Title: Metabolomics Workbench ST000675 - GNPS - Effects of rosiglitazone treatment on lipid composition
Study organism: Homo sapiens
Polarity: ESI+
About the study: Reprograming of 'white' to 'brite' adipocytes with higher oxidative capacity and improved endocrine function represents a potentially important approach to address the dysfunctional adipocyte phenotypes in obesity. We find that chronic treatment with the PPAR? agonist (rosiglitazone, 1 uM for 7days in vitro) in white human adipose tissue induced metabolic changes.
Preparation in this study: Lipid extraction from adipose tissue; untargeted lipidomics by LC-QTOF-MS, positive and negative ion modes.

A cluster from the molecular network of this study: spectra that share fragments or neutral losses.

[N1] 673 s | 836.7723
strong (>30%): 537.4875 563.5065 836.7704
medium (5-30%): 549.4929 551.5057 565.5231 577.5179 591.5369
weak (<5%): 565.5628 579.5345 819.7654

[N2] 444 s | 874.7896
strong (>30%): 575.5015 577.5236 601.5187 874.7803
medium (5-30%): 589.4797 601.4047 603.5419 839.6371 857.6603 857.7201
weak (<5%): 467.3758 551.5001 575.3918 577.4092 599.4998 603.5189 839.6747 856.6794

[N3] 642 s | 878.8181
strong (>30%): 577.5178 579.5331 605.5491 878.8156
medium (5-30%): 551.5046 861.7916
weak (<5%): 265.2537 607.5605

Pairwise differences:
N3 = N1 +C3H6 (42.0458)
N3 = N2 +H4 (4.0284)

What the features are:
N3: Level 3: TG 52:1 | C55H104O6 | [M+NH4]+.
N1: triacylglycerol; TG 49:1; C52H98O6; [M+NH4]+.
N2: [M+NH4]+ of TG 52:3, C55H100O6 (rule-based lipid annotation).
